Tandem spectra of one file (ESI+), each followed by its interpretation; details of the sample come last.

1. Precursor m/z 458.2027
423.1630	474
405.1498	434
377.1591	312	C20H25O7+ (loss of CH7NO3)
345.1336	317	C19H21O6+ (loss of C2H11NO4)
143.1068	474	C8H15O2+
131.0704	458	C6H11O3+
99.0805	440	C6H11O+
99.0441	680	C5H7O2+
89.0598	359	C4H9O2+
87.0442	999	C4H7O2+
Call: Likely formula C21H28O10 ([M+NH4]+, ion C21H32NO10+). RT 5.8 min.

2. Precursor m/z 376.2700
340.2489	220	C19H34NO4+ (loss of 2 H2O)
308.2219	112	C18H30NO3+ (loss of CH8O3)
280.2271	131	C17H30NO2+ (loss of C2H8O4)
251.2005	134	C16H27O2+ (loss of C3H11NO4)
133.0861	177	C6H13O3+
109.1013	133	C8H13+
95.0856	134	C7H11+
90.0551	999	C3H8NO2+
89.0599	358	C4H9O2+
81.0701	130	C6H9+
Call: Likely formula C19H37NO6 ([M+H]+, ion C19H38NO6+). Likely class: Carboxylic acids and derivatives. RT 5.8 min.

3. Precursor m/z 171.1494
171.1495	999	C9H19N2O+ (precursor)
111.0443	21
89.0711	724	C3H9N2O+ (loss of C6H10)
83.0858	124	C6H11+ (loss of C3H8N2O)
Call: Likely formula C9H18N2O ([M+H]+, ion C9H19N2O+). RT 5.8 min.
Structure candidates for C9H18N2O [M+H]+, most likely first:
- 2-amino-N-cyclohexylpropanamide, CC(N)C(=O)NC1CCCCC1, p=0.08
- 2-(methylamino)-N-(1-methylcyclopentyl)acetamide, CNCC(=O)NC1(C)CCCC1, p=0.04
- 1-Cyclohexyl-3-ethylurea, CCNC(=O)NC1CCCCC1, p=0.04
- not listed, p=0.84

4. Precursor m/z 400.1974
383.1714	502	C19H27O8+ (loss of NH3)
365.1592	999	C19H25O7+ (loss of H2O + NH3)
347.1485	639	C19H23O6+ (loss of 2 H2O + NH3)
337.1641	436	C18H25O6+ (loss of CH5NO2)
333.1329	375	C18H21O6+ (loss of CH9NO2)
319.1533	709	C18H23O5+ (loss of CH7NO3)
305.1375	457
301.1427	392
287.1274	356	C17H19O4+ (loss of C2H11NO4)
89.0598	363	C4H9O2+
Call: Likely formula C19H26O8 ([M+NH4]+, ion C19H30NO8+). RT 5.8 min.

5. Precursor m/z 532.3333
515.3069	130	C23H47O12+ (loss of NH3)
195.1231	54	C8H19O5+
177.1125	140	C8H17O4+
161.0812	85	C7H13O4+
133.0861	396	C6H13O3+
117.0548	999	C5H9O3+
99.0806	270	C6H11O+
89.0599	554	C4H9O2+
87.0443	79	C4H7O2+
81.0701	58	C6H9+
Call: Likely formula C23H46O12 ([M+NH4]+, ion C23H50NO12+). RT 5.9 min.

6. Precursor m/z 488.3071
471.2804	161	C21H43O11+ (loss of NH3)
177.1124	139	C8H17O4+
171.1018	263	C9H15O3+
143.1069	296	C8H15O2+
133.0861	999	C6H13O3+
117.0547	149	C5H9O3+
99.0806	297	C6H11O+
89.0599	984	C4H9O2+
87.0442	166	C4H7O2+
81.0701	348	C6H9+
Call: Likely formula C21H42O11 ([M+NH4]+, ion C21H46NO11+). RT 5.9 min.

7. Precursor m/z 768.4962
633.9888	41
203.1048	45
177.1128	202	C8H17O4+
133.0860	760	C6H13O3+
131.0701	46	C6H11O3+
113.0962	57	C7H13O+
99.0805	71	C6H11O+
89.0599	999	C4H9O2+
87.0444	251	C4H7O2+
81.0700	52	C6H9+
Call: Likely formula C34H70O17 ([M+NH4]+, ion C34H74NO17+). RT 5.9 min.
Structure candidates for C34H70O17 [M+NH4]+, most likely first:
- CCC(CO)(COCCOCCOCCOCCOCCOCCOCCO)COCCOCCOCCOCCOCCOCCOCCO (in silico), p=0.07
- CCC(COCCOCCOCCOCCO)(COCCOCCOCCOCCOCCO)COCCOCCOCCOCCOCCO (in silico), p=0.04
- not listed, p=0.89

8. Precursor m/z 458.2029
423.1616	417
405.1475	270
377.1592	254	C20H25O7+ (loss of CH7NO3)
147.1017	362	C7H15O3+
133.0860	519	C6H13O3+
131.0704	284	C6H11O3+
117.0547	446	C5H9O3+
103.0755	519	C5H11O2+
89.0599	999	C4H9O2+
87.0442	433	C4H7O2+
Call: Likely formula C21H28O10 ([M+NH4]+, ion C21H32NO10+). RT 5.9 min.

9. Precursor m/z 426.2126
409.1955	511
391.1756	999	C21H27O7+ (loss of H2O + NH3)
391.1366	458
373.1648	629	C21H25O6+ (loss of 2 H2O + NH3)
345.1704	525	C20H25O5+ (loss of CH7NO3)
331.1539	454	C19H23O5+ (loss of C2H9NO3)
327.1588	361	C20H23O4+ (loss of CH9NO4)
313.1433	395	C19H21O4+ (loss of C2H11NO4)
99.0441	525	C5H7O2+
89.0598	445	C4H9O2+
Call: Likely formula C21H28O8 ([M+NH4]+, ion C21H32NO8+). RT 6.0 min.

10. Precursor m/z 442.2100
407.1708	999	C21H27O8+ (loss of H2O + NH3)
389.1568	628
379.1780	403
375.1436	441	C20H23O7+ (loss of CH9NO2)
361.1649	609	C20H25O6+ (loss of CH7NO3)
347.1490	522	C19H23O6+ (loss of C2H9NO3)
343.1543	455	C20H23O5+ (loss of CH9NO4)
329.1381	542	C19H21O5+ (loss of C2H11NO4)
133.0861	635	C6H13O3+
89.0599	832	C4H9O2+
Call: Likely formula C21H28O9 ([M+NH4]+, ion C21H32NO9+). RT 6.0 min.

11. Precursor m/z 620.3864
603.3597	75	C27H55O14+ (loss of NH3)
177.1124	125	C8H17O4+
161.0812	103	C7H13O4+
143.1069	71	C8H15O2+
133.0861	390	C6H13O3+
117.0547	999	C5H9O3+
99.0805	225	C6H11O+
89.0598	542	C4H9O2+
87.0442	77	C4H7O2+
81.0701	53	C6H9+
Call: Likely formula C27H54O14 ([M+NH4]+, ion C27H58NO14+). RT 6.1 min.

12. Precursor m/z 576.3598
187.1330	148	C10H19O3+
177.1125	150	C8H17O4+
161.0811	142	C7H13O4+
143.1069	312	C8H15O2+
133.0861	840	C6H13O3+
117.0547	999	C5H9O3+
99.0805	304	C6H11O+
89.0599	888	C4H9O2+
87.0442	177	C4H7O2+
81.0701	178	C6H9+
Call: Likely formula C25H50O13 ([M+NH4]+, ion C25H54NO13+). RT 6.1 min.

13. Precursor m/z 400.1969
383.1713	507	C19H27O8+ (loss of NH3)
365.1595	999	C19H25O7+ (loss of H2O + NH3)
351.1442	354	C18H23O7+ (loss of CH7NO)
347.1491	582	C19H23O6+ (loss of 2 H2O + NH3)
337.1646	407	C18H25O6+ (loss of CH5NO2)
333.1332	414	C18H21O6+ (loss of CH9NO2)
319.1539	574	C18H23O5+ (loss of CH7NO3)
305.1383	431	C17H21O5+ (loss of C2H9NO3)
287.1279	408	C17H19O4+ (loss of C2H11NO4)
204.1750	643	C14H22N+ (loss of C5H8O8)
Call: Composition C19H30NO8+; not identified further. RT 6.1 min.

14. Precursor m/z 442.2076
425.1835	586
407.1704	999	C21H27O8+ (loss of H2O + NH3)
389.1558	588
379.1766	460	C20H27O7+ (loss of CH5NO2)
375.1440	473	C20H23O7+ (loss of CH9NO2)
361.1652	635	C20H25O6+ (loss of CH7NO3)
347.1492	544	C19H23O6+ (loss of C2H9NO3)
343.1544	435	C20H23O5+ (loss of CH9NO4)
329.1385	594	C19H21O5+ (loss of C2H11NO4)
117.0548	477	C5H9O3+
Call: Likely formula C21H28O9 ([M+NH4]+, ion C21H32NO9+). RT 6.2 min.

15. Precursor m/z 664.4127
187.1328	66	C10H19O3+
177.1124	134	C8H17O4+
161.0812	97	C7H13O4+
143.1069	83	C8H15O2+
133.0861	502	C6H13O3+
117.0547	999	C5H9O3+
99.0805	202	C6H11O+
89.0598	670	C4H9O2+
87.0442	140	C4H7O2+
81.0701	85	C6H9+
Call: Likely formula C29H58O15 ([M+NH4]+, ion C29H62NO15+). RT 6.2 min.

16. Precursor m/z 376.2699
340.2490	242	C19H34NO4+ (loss of 2 H2O)
308.2217	116	C18H30NO3+ (loss of CH8O3)
280.2272	138	C17H30NO2+ (loss of C2H8O4)
251.2009	170	C16H27O2+ (loss of C3H11NO4)
233.1903	90	C16H25O+ (loss of C3H13NO5)
215.1797	85	C16H23+ (loss of C3H15NO6)
109.1013	112	C8H13+
95.0856	160	C7H11+
90.0551	999	C3H8NO2+
81.0702	97	C6H9+
Call: Likely formula C19H37NO6 ([M+H]+, ion C19H38NO6+). Likely class: Carboxylic acids and derivatives. RT 6.3 min.

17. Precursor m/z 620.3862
177.1124	215	C8H17O4+
171.1020	120	C9H15O3+
133.0861	792	C6H13O3+
131.0704	46	C6H11O3+
117.0548	170	C5H9O3+
113.0962	88	C7H13O+
99.0806	134	C6H11O+
89.0599	999	C4H9O2+
87.0443	153	C4H7O2+
81.0701	125	C6H9+
Call: Likely formula C27H54O14 ([M+NH4]+, ion C27H58NO14+). RT 6.3 min.

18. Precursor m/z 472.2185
437.1811	551	C22H29O9+ (loss of H2O + NH3)
419.1650	286
405.1521	300
391.1768	249	C21H27O7+ (loss of CH7NO3)
387.1406	268
359.1490	301	C20H23O6+ (loss of C2H11NO4)
177.1126	302	C8H17O4+
133.0862	723	C6H13O3+
89.0599	999	C4H9O2+
87.0443	410	C4H7O2+
Call: Likely formula C22H30O10 ([M+NH4]+, ion C22H34NO10+). RT 6.3 min.

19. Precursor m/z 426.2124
409.1907	192
408.2313	506
391.1759	316	C21H27O7+ (loss of H2O + NH3)
377.1622	137
373.1647	205	C21H25O6+ (loss of 2 H2O + NH3)
345.1701	180	C20H25O5+ (loss of CH7NO3)
331.1546	147	C19H23O5+ (loss of C2H9NO3)
313.1434	139	C19H21O4+ (loss of C2H11NO4)
215.1280	999	C11H19O4+
99.0441	204	C5H7O2+
Call: Likely formula C21H28O8 ([M+NH4]+, ion C21H32NO8+). RT 6.3 min.

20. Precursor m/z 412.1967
395.1688	644
377.1595	999	C20H25O7+ (loss of H2O + NH3)
359.1487	488	C20H23O6+ (loss of 2 H2O + NH3)
349.1648	418	C19H25O6+ (loss of CH5NO2)
345.1333	330	C19H21O6+ (loss of CH9NO2)
331.1540	578	C19H23O5+ (loss of CH7NO3)
317.1385	398	C18H21O5+ (loss of C2H9NO3)
299.1276	360	C18H19O4+ (loss of C2H11NO4)
117.0547	337	C5H9O3+
90.0551	391
Call: Composition C20H30NO8+; not identified further. RT 6.4 min.

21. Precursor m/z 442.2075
407.1675	222
393.1534	111
389.1559	134
379.1777	115
375.1443	155	C20H23O7+ (loss of CH9NO2)
361.1649	131	C20H25O6+ (loss of CH7NO3)
347.1492	122	C19H23O6+ (loss of C2H9NO3)
329.1382	135	C19H21O5+ (loss of C2H11NO4)
301.1432	118	C18H21O4+ (loss of C3H11NO5)
117.0548	999	C5H9O3+
Call: Likely formula C21H28O9 ([M+NH4]+, ion C21H32NO9+). RT 6.4 min.

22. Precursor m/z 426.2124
409.1909	573
391.1761	999	C21H27O7+ (loss of H2O + NH3)
377.1620	408
373.1646	583	C21H25O6+ (loss of 2 H2O + NH3)
363.1828	382
359.1490	499	C20H23O6+ (loss of CH9NO2)
345.1700	575	C20H25O5+ (loss of CH7NO3)
331.1539	420	C19H23O5+ (loss of C2H9NO3)
327.1592	388	C20H23O4+ (loss of CH9NO4)
313.1431	447	C19H21O4+ (loss of C2H11NO4)
Call: Likely formula C21H28O8 ([M+NH4]+, ion C21H32NO8+). RT 6.5 min.

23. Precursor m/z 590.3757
221.1390	55	C10H21O5+
177.1124	226	C8H17O4+
133.0861	687	C6H13O3+
131.0708	55	C6H11O3+
124.0808	56
117.0548	59	C5H9O3+
102.0678	110
89.0599	999	C4H9O2+
87.0443	290	C4H7O2+
80.0547	99
Call: Likely formula C26H52O13 ([M+NH4]+, ion C26H56NO13+). RT 6.5 min.

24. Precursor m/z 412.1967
395.1695	608	C20H27O8+ (loss of NH3)
377.1596	999	C20H25O7+ (loss of H2O + NH3)
363.1443	320	C19H23O7+ (loss of CH7NO)
359.1492	419	C20H23O6+ (loss of 2 H2O + NH3)
349.1655	470	C19H25O6+ (loss of CH5NO2)
345.1336	353	C19H21O6+ (loss of CH9NO2)
331.1540	466	C19H23O5+ (loss of CH7NO3)
317.1386	358	C18H21O5+ (loss of C2H9NO3)
299.1278	339	C18H19O4+ (loss of C2H11NO4)
117.0548	380	C5H9O3+
Call: Likely formula C20H26O8 ([M+NH4]+, ion C20H30NO8+). RT 6.5 min.

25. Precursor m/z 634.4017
185.1177	60
177.1122	195	C8H17O4+
133.0860	707	C6H13O3+
131.0704	51	C6H11O3+
117.0548	100
99.0806	84
99.0441	111
89.0598	999	C4H9O2+
87.0442	390	C4H7O2+
81.0701	60
Call: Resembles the [M+NH4]+ spectrum of dodecaethylene glycol (OCCOCCOCCOCCOCCOCCOCCOCCOCCOCCOCCOCCO, m/z 564.3590); the precursor differs by +C4H6O. Likely C28H56O14, observed as [M+NH4]+. The link is tentative. RT 6.6 min.

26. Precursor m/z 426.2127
409.1908	576
391.1767	999	C21H27O7+ (loss of H2O + NH3)
377.1616	423
373.1644	610	C21H25O6+ (loss of 2 H2O + NH3)
359.1490	552	C20H23O6+ (loss of CH9NO2)
345.1697	609	C20H25O5+ (loss of CH7NO3)
331.1540	539	C19H23O5+ (loss of C2H9NO3)
327.1588	361	C20H23O4+ (loss of CH9NO4)
313.1430	561	C19H21O4+ (loss of C2H11NO4)
285.1482	440	C18H21O3+ (loss of C3H11NO5)
Call: Likely formula C21H28O8 ([M+NH4]+, ion C21H32NO8+). RT 6.6 min.

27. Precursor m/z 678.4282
185.1172	58	C10H17O3+
177.1124	185	C8H17O4+
133.0860	700	C6H13O3+
131.0704	57	C6H11O3+
117.0546	119	C5H9O3+
99.0804	100	C6H11O+
99.0441	117	C5H7O2+
89.0598	999	C4H9O2+
87.0442	426	C4H7O2+
81.0702	60	C6H9+
Call: Likely formula C30H60O15 ([M+NH4]+, ion C30H64NO15+). RT 6.7 min.

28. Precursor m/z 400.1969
383.1679	497
365.1596	999	C19H25O7+ (loss of H2O + NH3)
351.1437	633	C18H23O7+ (loss of CH7NO)
347.1487	470	C19H23O6+ (loss of 2 H2O + NH3)
337.1648	556	C18H25O6+ (loss of CH5NO2)
333.1330	476	C18H21O6+ (loss of CH9NO2)
319.1537	514	C18H23O5+ (loss of CH7NO3)
305.1383	697	C17H21O5+ (loss of C2H9NO3)
287.1277	491	C17H19O4+ (loss of C2H11NO4)
259.1333	406	C16H19O3+ (loss of C3H11NO5)
Call: Likely formula C19H26O8 ([M+NH4]+, ion C19H30NO8+). RT 6.8 min.

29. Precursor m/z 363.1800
363.1806	999	C20H27O6+ (precursor)
345.1700	678	C20H25O5+ (loss of H2O)
327.1595	377	C20H23O4+ (loss of 2 H2O)
317.1751	414	C19H25O4+ (loss of CH2O2)
299.1643	456	C19H23O3+ (loss of CH2O2 + H2O)
285.1486	430	C18H21O3+ (loss of C2H6O3)
271.1339	308	C17H19O3+ (loss of C3H8O3)
257.1537	342	C17H21O2+ (loss of C3H6O4)
243.1386	323	C16H19O2+ (loss of C4H8O4)
171.1169	305	C13H15+ (loss of C7H12O6)
Call: Composition C20H27O6+; not identified further. RT 6.8 min.

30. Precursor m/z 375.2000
325.0711	190
311.0545	363
265.0498	633
237.0549	151
211.0594	205
185.0812	542	C9H13O4+ (loss of C9H18O4)
183.0655	371	C9H11O4+ (loss of C9H20O4)
157.0134	673	C6H5O5+
139.0026	265
129.0184	999	C5H5O4+
Call: Likely formula C18H30O8 ([M+H]+, ion C18H31O8+). Likely class: Carboxylic acids and derivatives. RT 6.8 min.

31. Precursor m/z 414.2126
379.1753	999	C20H27O7+ (loss of H2O + NH3)
361.1648	522	C20H25O6+ (loss of 2 H2O + NH3)
347.1491	578	C19H23O6+ (loss of CH9NO2)
333.1700	476	C19H25O5+ (loss of CH7NO3)
319.1544	529	C18H23O5+ (loss of C2H9NO3)
301.1432	546	C18H21O4+ (loss of C2H11NO4)
133.0861	539	C6H13O3+
99.0441	563	C5H7O2+
89.0598	901	C4H9O2+
87.0442	540	C4H7O2+
Call: Likely formula C20H28O8 ([M+NH4]+, ion C20H32NO8+). RT 6.8 min.

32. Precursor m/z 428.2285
393.1922	514	C21H29O7+ (loss of H2O + NH3)
393.1529	410
375.1810	375	C21H27O6+ (loss of 2 H2O + NH3)
361.1655	446	C20H25O6+ (loss of CH9NO2)
333.1700	347	C19H25O5+ (loss of C2H9NO3)
315.1587	362	C19H23O4+ (loss of C2H11NO4)
133.0860	423	C6H13O3+
99.0442	999	C5H7O2+
89.0599	764	C4H9O2+
87.0442	500	C4H7O2+
Call: Likely formula C21H30O8 ([M+NH4]+, ion C21H34NO8+). RT 6.8 min.

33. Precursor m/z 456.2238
421.1867	999	C22H29O8+ (loss of H2O + NH3)
407.1721	765
403.1727	687
393.1966	470
389.1602	882	C21H25O7+ (loss of CH9NO2)
375.1811	765	C21H27O6+ (loss of CH7NO3)
371.1488	496	C21H23O6+ (loss of CH11NO3)
361.1648	704	C20H25O6+ (loss of C2H9NO3)
343.1543	861	C20H23O5+ (loss of C2H11NO4)
99.0443	467	C5H7O2+
Call: Likely formula C22H30O9 ([M+NH4]+, ion C22H34NO9+). RT 7.0 min.

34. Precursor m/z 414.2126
397.1890	551
379.1752	999	C20H27O7+ (loss of H2O + NH3)
365.1597	608	C19H25O7+ (loss of CH7NO)
361.1647	521	C20H25O6+ (loss of 2 H2O + NH3)
347.1494	665	C19H23O6+ (loss of CH9NO2)
333.1699	476	C19H25O5+ (loss of CH7NO3)
329.1385	419	C19H21O5+ (loss of CH11NO3)
319.1541	623	C18H23O5+ (loss of C2H9NO3)
301.1432	497	C18H21O4+ (loss of C2H11NO4)
273.1487	438	C17H21O3+ (loss of C3H11NO5)
Call: Likely formula C20H28O8 ([M+NH4]+, ion C20H32NO8+). RT 7.0 min.

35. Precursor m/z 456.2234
421.1855	999	C22H29O8+ (loss of H2O + NH3)
407.1697	626	C21H27O8+ (loss of CH7NO)
403.1698	460
389.1576	776
379.1749	487	C20H27O7+ (loss of C2H7NO2)
361.1650	557	C20H25O6+ (loss of C2H9NO3)
343.1544	647	C20H23O5+ (loss of C2H11NO4)
207.0656	501	C11H11O4+
149.0238	501	C8H5O3+
131.0704	457	C6H11O3+
Call: Likely formula C22H30O9 ([M+NH4]+, ion C22H34NO9+). RT 7.1 min.

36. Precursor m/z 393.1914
393.1901	999	C21H29O7+ (precursor)
375.1801	572	C21H27O6+ (loss of H2O)
357.1696	328	C21H25O5+ (loss of 2 H2O)
347.1855	375	C20H27O5+ (loss of CH2O2)
343.1541	381	C20H23O5+ (loss of CH6O2)
315.1586	564	C19H23O4+ (loss of C2H6O3)
297.1488	499	C19H21O3+ (loss of C2H8O4)
269.1540	455	C18H21O2+ (loss of C3H8O5)
238.1077	337
109.0650	329	C7H9O+
Call: Composition C21H29O7+; not identified further. RT 7.1 min.

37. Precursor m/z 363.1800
363.1803	57	C20H27O6+ (precursor)
345.1696	30
299.1645	22
185.0811	112	C9H13O4+ (loss of C11H14O2)
183.0654	90	C9H11O4+ (loss of C11H16O2)
157.0134	93	C6H5O5+
147.0290	32
139.0026	41
129.0183	349	C5H5O4+
115.0755	999	C6H11O2+
Call: Likely formula C20H26O6 ([M+H]+, ion C20H27O6+). RT 7.1 min.

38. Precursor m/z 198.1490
198.1490	374	C11H20NO2+ (precursor)
180.1108	40
170.1541	999	C10H20NO+ (loss of CO)
170.0829	48
169.9603	164
135.1175	33
93.0700	82	C7H9+ (loss of C4H11NO2)
88.1123	98	C5H14N+ (loss of C6H6O2)
85.0652	35
81.0699	34
Call: Composition C11H20NO2+; not identified further. Possibly formed in the source. RT 7.1 min.

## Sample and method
Source given for the study: environmental samples
Acquired on: Q Exactive
This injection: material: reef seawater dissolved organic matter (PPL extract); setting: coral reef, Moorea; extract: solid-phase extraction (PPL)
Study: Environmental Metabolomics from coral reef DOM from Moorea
